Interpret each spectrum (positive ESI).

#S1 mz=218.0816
(218.0817,100) "C12H12NO3+ (precursor)"
(174.0553,14) "C10H8NO2+"
(133.0286,11) "C8H5O2+"
(147.0444,11) "C9H7O2+"
(186.0912,4)
(120.0656,3)
(151.0758,3) "C9H11O2+"
(169.0862,3)
(200.0706,3) "C12H10NO2+"
(129.0338,2) "C9H5O+"
(176.1077,2)
(102.0550,2) "C4H8NO2+"
(125.0599,2) "C7H9O2+"
(174.0912,2) "C11H12NO+"
-> Ion formula C12H12NO3+; adduct and structure open. It comes off at 244 s.

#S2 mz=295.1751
(89.0599,100) "C4H9O2+"
(127.0755,50) "C7H11O2+"
(133.0861,39) "C6H13O3+"
(177.1126,21) "C8H17O4+"
(277.1662,18)
(101.0599,14) "C5H9O2+"
(83.0494,6) "C5H7O+"
(263.1396,4)
(277.1133,4)
(161.0963,4) "C11H13O+"
(203.1059,4)
(231.1005,4)
(87.0443,3)
(189.0915,3)
-> Ion C13H27O7+, likely [M+H]+ of C13H26O7; structure open. It comes off at 248 s.

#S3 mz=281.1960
(103.0756,100) "C5H11O2+"
(89.0600,90) "C4H9O2+"
(147.1019,25) "C7H15O3+"
(161.1178,11) "C8H17O3+"
(101.0600,11) "C5H9O2+"
(263.1329,7)
(264.1228,7)
(117.0912,7) "C6H13O2+"
(87.0444,7) "C4H7O2+"
(175.1120,6)
(223.1551,6) "C10H23O5+"
(107.0705,6) "C4H11O3+"
(236.1288,6)
(119.0858,5) "C9H11+"
-> Ion C13H29O6+, likely [M+H]+ of C13H28O6; structure open. Likely class: Organooxygen compounds. It comes off at 249 s.

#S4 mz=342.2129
(99.0442,100) "C5H7O2+"
(87.0443,33) "C4H7O2+"
(89.0599,23) "C4H9O2+"
(131.0705,18) "C6H11O3+"
(117.0547,13) "C5H9O3+"
(133.0861,13) "C6H13O3+"
(325.1864,11) "C14H29O8+"
(161.0812,5) "C7H13O4+"
(205.1073,4)
(175.0969,4)
(177.1124,4)
(293.1596,3)
-> Ion C14H32NO8+, likely [M+NH4]+ of C14H28O8; structure open. It comes off at 250 s.
Candidates for C14H28O8 [M+NH4]+, with the chance of each: COC(=O)CCOCCOCCOCCOCCOCCO (23%); none of these (77%)

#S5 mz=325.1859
(99.0443,100) "C5H7O2+"
(87.0443,41) "C4H7O2+"
(89.0600,30) "C4H9O2+"
(131.0706,15) "C6H11O3+"
(307.1223,13)
(117.0549,13) "C5H9O3+"
(133.0862,11) "C6H13O3+"
(261.1144,9)
(308.1519,9)
(173.0963,7) "C12H13O+"
(289.1089,7)
(215.1074,7)
(187.1122,7)
(201.0913,6)
-> Ion C14H29O8+, likely [M+H]+ of C14H28O8; structure open. It comes off at 251 s.
Candidates for C14H28O8 [M+H]+, with the chance of each: COC(=O)CCOCCOCCOCCOCCOCCO (14%); none of these (86%)

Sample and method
Source given for the study: environmental samples
Instrument: Q Exactive
Material: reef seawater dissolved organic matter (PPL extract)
Setting: coral reef, Moorea
Extract: solid-phase extraction (PPL)
Dataset: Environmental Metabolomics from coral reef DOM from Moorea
